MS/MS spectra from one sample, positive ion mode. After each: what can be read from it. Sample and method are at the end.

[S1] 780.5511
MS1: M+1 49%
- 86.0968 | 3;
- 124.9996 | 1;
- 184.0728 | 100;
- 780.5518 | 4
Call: Likely formula C44H78NO8P ([M+H]+, ion C44H79NO8P+). Elutes at 8.4 min. Collision energy 25.
Annotated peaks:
  m/z 780.5518 C44H79NO8P+ (precursor)
  m/z 184.0728 C5H15NO4P+

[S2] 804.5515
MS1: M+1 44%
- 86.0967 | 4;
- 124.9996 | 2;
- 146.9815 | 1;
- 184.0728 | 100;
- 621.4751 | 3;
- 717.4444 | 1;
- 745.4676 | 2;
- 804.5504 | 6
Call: Level 3: PC 38:7 | C46H78NO8P | [M+H]+. Elutes at 8.4 min. Collision energy 25.
Annotated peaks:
  m/z 804.5504 C46H79NO8P+ (precursor)
  m/z 184.0728 C5H15NO4P+

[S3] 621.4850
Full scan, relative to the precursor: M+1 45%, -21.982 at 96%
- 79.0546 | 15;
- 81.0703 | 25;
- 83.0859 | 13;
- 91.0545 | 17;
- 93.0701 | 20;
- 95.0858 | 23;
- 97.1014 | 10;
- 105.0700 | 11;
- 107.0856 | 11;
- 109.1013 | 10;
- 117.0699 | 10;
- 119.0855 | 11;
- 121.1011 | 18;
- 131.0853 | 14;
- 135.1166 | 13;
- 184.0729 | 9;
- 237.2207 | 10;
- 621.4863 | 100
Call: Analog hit: DG 36:6 | [M+H-H2O]+ | delta +26.0157 | +C2H2. That gives C41H65O4+. Most simply C2H2 more (two carbons and a double bond), position undetermined. The link is tentative. Elutes at 8.4 min. Collision energy 25.
Annotated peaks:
  m/z 621.4863 C41H65O4+ (precursor)
  m/z 135.1166 C10H15+
  m/z 131.0853 C10H11+
  m/z 121.1011 C9H13+
  m/z 119.0855 C9H11+
  m/z 117.0699 C9H9+
  m/z 109.1013 C8H13+
  m/z 107.0856 C8H11+
  m/z 105.0700 C8H9+
  m/z 97.1014 C7H13+
  m/z 95.0858 C7H11+
  m/z 93.0701 C7H9+
  m/z 91.0545 C7H7+
  m/z 83.0859 C6H11+
  m/z 81.0703 C6H9+
  m/z 79.0546 C6H7+

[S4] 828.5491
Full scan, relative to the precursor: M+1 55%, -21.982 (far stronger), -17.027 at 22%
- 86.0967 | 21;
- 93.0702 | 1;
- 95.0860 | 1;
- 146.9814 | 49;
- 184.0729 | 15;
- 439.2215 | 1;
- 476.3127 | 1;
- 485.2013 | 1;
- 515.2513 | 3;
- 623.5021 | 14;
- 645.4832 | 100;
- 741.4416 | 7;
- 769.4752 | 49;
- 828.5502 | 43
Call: Likely formula C46H80NO8P ([M+Na]+, ion C46H80NNaO8P+). Elutes at 8.4 min. Collision energy 25.
Annotated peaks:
  m/z 828.5502 C46H80NNaO8P+ (precursor)
  m/z 645.4832 C34H71NaO7P+
  m/z 146.9814 C2H5NaO4P+
  m/z 86.0967 C5H12N+

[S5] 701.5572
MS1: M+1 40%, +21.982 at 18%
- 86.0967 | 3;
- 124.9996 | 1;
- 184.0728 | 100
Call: Likely formula C39H77N2O6P ([M+H]+, ion C39H78N2O6P+). Elutes at 8.4 min. Collision energy 25.
Annotated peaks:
  m/z 184.0728 C5H15NO4P+

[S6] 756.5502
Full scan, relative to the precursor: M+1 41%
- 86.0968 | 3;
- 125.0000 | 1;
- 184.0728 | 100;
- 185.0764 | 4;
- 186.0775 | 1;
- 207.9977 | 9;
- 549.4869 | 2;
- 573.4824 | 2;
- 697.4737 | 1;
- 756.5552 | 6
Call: phosphatidylcholine; PC 34:3; C42H78NO8P; [M+H]+. Only the total of carbons and double bonds is known. Elutes at 8.4 min. Collision energy 25.
Annotated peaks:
  m/z 756.5552 C42H79NO8P+ (precursor)
  m/z 184.0728 C5H15NO4P+

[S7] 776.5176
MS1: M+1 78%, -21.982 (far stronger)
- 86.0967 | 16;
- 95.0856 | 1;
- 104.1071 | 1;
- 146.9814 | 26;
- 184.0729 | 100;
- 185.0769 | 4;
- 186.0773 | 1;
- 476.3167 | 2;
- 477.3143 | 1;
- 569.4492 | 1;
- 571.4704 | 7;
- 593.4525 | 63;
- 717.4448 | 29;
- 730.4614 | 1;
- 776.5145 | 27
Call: Composition C42H76NNaO8P+; not identified further. Class: Glycerophospholipids. Elutes at 8.4 min. Collision energy 25.
Annotated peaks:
  m/z 776.5145 C42H76NNaO8P+ (precursor)
  m/z 717.4448 C39H67NaO8P+ (loss of C3H9N)
  m/z 571.4704 C35H64NaO4+
  m/z 146.9814 C2H5NaO4P+
  m/z 86.0967 C5H12N+

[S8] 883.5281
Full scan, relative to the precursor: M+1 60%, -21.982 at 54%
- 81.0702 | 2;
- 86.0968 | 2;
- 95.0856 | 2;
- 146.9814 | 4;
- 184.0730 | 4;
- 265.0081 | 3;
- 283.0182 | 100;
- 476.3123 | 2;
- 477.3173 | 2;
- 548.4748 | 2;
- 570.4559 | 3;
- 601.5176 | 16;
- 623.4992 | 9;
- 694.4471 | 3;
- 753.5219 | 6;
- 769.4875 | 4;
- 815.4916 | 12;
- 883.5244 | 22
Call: Likely formula C45H81O13P ([M+Na]+, ion C45H81NaO13P+). Elutes at 8.4 min. Collision energy 25.
Annotated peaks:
  m/z 883.5244 C45H81NaO13P+ (precursor)
  m/z 283.0182 C6H13NaO9P+
  m/z 146.9814 C2H5NaO4P+

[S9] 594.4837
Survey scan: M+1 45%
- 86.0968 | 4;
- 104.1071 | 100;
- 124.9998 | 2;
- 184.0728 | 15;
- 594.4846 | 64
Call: Composition C32H69NO6P+; not identified further. Elutes at 8.4 min. Collision energy 25.
Annotated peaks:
  m/z 594.4846 C32H69NO6P+ (precursor)
  m/z 184.0728 C5H15NO4P+
  m/z 104.1071 C5H14NO+

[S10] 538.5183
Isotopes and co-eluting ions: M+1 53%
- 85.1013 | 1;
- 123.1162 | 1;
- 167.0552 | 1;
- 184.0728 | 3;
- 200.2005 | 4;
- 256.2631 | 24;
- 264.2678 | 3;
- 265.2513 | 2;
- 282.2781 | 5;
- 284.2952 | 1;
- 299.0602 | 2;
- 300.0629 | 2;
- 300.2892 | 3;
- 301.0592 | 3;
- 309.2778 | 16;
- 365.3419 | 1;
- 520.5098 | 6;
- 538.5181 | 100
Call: Composition C34H68NO3+; not identified further. Elutes at 8.4 min. Collision energy 25.
Annotated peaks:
  m/z 538.5181 C34H68NO3+ (precursor)
  m/z 520.5098 C34H66NO2+ (loss of H2O)
  m/z 365.3419 C24H45O2+
  m/z 300.2892 C18H38NO2+
  m/z 284.2952 C18H38NO+
  m/z 256.2631 C16H34NO+
  m/z 200.2005 C12H26NO+
  m/z 123.1162 C9H15+
  m/z 85.1013 C6H13+

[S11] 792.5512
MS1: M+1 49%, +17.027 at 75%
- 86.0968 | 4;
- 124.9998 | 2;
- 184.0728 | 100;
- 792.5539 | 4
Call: Ion formula probably C45H79NO8P+. Elutes at 8.4 min. Collision energy 25.
Annotated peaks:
  m/z 792.5539 C45H79NO8P+ (precursor)
  m/z 184.0728 C5H15NO4P+

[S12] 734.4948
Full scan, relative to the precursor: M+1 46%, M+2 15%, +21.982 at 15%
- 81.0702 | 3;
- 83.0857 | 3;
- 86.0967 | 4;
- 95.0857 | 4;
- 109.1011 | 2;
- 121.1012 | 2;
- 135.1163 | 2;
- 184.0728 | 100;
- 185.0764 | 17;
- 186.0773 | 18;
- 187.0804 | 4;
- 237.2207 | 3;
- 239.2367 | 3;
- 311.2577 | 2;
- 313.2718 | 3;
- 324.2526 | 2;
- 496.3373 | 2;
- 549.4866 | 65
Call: phosphatidylserine; PS 32:1; C38H72NO10P; [M+H]+. Elutes at 8.4 min. Collision energy 25.
Annotated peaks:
  m/z 549.4866 C35H65O4+

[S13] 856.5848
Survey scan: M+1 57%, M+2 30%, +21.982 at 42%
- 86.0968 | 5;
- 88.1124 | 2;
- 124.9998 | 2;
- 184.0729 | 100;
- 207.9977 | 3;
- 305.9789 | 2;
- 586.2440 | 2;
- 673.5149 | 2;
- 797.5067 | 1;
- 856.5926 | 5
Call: Level 3: PC 42:9 | C50H82NO8P | [M+H]+. Only the total of carbons and double bonds is known. Elutes at 8.4 min. Collision energy 25.
Annotated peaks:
  m/z 856.5926 C50H83NO8P+ (precursor)
  m/z 184.0729 C5H15NO4P+
  m/z 86.0968 C5H12N+

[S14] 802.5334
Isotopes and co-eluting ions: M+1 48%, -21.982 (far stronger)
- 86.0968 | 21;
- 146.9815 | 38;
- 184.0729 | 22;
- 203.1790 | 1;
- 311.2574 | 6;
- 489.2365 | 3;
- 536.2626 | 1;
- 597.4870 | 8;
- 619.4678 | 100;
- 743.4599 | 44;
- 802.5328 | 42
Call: Likely formula C44H78NO8P ([M+Na]+, ion C44H78NNaO8P+). Class: Glycerophospholipids. Elutes at 8.5 min. Collision energy 25.
Annotated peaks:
  m/z 802.5328 C44H78NNaO8P+ (precursor)
  m/z 619.4678 C32H69NaO7P+
  m/z 311.2574 C19H35O3+
  m/z 146.9815 C2H5NaO4P+
  m/z 86.0968 C5H12N+

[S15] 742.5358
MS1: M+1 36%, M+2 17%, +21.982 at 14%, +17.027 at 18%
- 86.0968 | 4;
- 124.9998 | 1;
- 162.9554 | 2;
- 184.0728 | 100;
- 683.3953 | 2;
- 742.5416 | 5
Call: Composition C41H77NO8P+; not identified further. Elutes at 8.5 min. Collision energy 25.
Annotated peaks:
  m/z 742.5416 C41H77NO8P+ (precursor)
  m/z 184.0728 C5H15NO4P+

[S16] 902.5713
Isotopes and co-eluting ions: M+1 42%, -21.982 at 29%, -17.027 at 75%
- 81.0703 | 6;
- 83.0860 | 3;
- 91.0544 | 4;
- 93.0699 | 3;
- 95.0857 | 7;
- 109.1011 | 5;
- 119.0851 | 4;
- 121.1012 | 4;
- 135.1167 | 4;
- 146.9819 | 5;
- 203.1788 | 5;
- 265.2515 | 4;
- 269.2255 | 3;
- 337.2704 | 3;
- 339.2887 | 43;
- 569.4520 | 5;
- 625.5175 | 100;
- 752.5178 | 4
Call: Likely formula C47H81O13P ([M+NH4]+, ion C47H85NO13P+). Elutes at 8.5 min. Collision energy 25.
Annotated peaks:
  m/z 339.2887 C21H39O3+
  m/z 203.1788 C15H23+
  m/z 121.1012 C9H13+
  m/z 119.0851 C9H11+
  m/z 109.1011 C8H13+
  m/z 95.0857 C7H11+
  m/z 81.0703 C6H9+

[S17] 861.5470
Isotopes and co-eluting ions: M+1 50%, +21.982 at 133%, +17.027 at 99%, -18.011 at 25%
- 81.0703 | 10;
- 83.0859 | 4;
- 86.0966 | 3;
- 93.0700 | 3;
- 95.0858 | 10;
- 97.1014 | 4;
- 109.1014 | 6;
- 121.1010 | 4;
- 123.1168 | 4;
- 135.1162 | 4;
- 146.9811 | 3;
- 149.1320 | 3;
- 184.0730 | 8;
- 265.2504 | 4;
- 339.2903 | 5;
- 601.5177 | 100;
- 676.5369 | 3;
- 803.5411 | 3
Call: Likely formula C45H81O13P ([M+H]+, ion C45H82O13P+). Elutes at 8.5 min. Collision energy 25.
Annotated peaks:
  m/z 601.5177 C39H69O4+
  m/z 339.2903 C21H39O3+
  m/z 135.1162 C10H15+
  m/z 123.1168 C9H15+
  m/z 109.1014 C8H13+
  m/z 95.0858 C7H11+
  m/z 81.0703 C6H9+

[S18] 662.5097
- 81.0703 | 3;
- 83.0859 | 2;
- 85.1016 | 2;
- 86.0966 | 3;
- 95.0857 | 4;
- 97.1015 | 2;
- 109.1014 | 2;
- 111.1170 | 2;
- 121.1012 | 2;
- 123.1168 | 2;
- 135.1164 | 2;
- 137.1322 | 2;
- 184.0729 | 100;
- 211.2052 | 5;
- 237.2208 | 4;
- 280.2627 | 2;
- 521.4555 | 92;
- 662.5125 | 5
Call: Likely formula C36H72NO7P ([M+H]+, ion C36H73NO7P+). Class: Glycerophospholipids. Elutes at 8.5 min. Collision energy 25.
Annotated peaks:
  m/z 662.5125 C36H73NO7P+ (precursor)
  m/z 521.4555 C33H61O4+
  m/z 211.2052 C14H27O+
  m/z 184.0729 C5H15NO4P+
  m/z 95.0857 C7H11+

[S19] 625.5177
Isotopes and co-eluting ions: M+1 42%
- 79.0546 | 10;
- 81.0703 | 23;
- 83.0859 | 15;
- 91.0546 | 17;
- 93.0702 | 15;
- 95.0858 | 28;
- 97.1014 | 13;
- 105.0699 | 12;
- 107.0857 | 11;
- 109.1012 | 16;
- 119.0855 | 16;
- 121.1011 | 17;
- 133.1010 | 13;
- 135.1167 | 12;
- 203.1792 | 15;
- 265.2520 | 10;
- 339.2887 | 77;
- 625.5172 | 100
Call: Composition C41H69O4+; not identified further. Class: Glycerolipids. Elutes at 8.5 min. Collision energy 25.
Annotated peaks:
  m/z 625.5172 C41H69O4+ (precursor)
  m/z 339.2887 C21H39O3+
  m/z 265.2520 C18H33O+
  m/z 203.1792 C15H23+
  m/z 135.1167 C10H15+
  m/z 133.1010 C10H13+
  m/z 121.1011 C9H13+
  m/z 119.0855 C9H11+
  m/z 109.1012 C8H13+
  m/z 107.0857 C8H11+
  m/z 105.0699 C8H9+
  m/z 97.1014 C7H13+
  m/z 95.0858 C7H11+
  m/z 93.0702 C7H9+
  m/z 91.0546 C7H7+
  m/z 83.0859 C6H11+
  m/z 81.0703 C6H9+
  m/z 79.0546 C6H7+

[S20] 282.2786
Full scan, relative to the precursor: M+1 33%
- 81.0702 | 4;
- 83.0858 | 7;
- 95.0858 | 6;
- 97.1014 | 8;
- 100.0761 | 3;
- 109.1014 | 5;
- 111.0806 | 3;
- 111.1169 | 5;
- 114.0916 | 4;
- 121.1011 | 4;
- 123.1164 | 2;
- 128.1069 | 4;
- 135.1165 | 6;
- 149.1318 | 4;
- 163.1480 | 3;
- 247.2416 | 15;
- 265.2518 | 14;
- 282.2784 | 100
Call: Composition C18H36NO+; not identified further. Elutes at 8.5 min. Collision energy 25.
Annotated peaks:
  m/z 282.2784 C18H36NO+ (precursor)
  m/z 265.2518 C18H33O+ (loss of NH3)
  m/z 247.2416 C18H31+ (loss of H2O + NH3)
  m/z 149.1318 C11H17+
  m/z 135.1165 C10H15+
  m/z 128.1069 C7H14NO+
  m/z 123.1164 C9H15+
  m/z 121.1011 C9H13+
  m/z 114.0916 C6H12NO+
  m/z 111.1169 C8H15+
  m/z 111.0806 C7H11O+
  m/z 109.1014 C8H13+
  m/z 100.0761 C5H10NO+
  m/z 97.1014 C7H13+
  m/z 95.0858 C7H11+
  m/z 83.0858 C6H11+
  m/z 81.0702 C6H9+

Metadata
Source: Homo sapiens
MS platform: ABI Sciex 6600 TripleTOF
This injection: material: Cultured cells; strain: PLC/PRF/5 (PLC) hepatocellular carcinoma cell line; genotype: wild type; chromatography: HILIC; ACQUITY UPLC BEH Amide (100 x 2.1mm,1.7um)
Study: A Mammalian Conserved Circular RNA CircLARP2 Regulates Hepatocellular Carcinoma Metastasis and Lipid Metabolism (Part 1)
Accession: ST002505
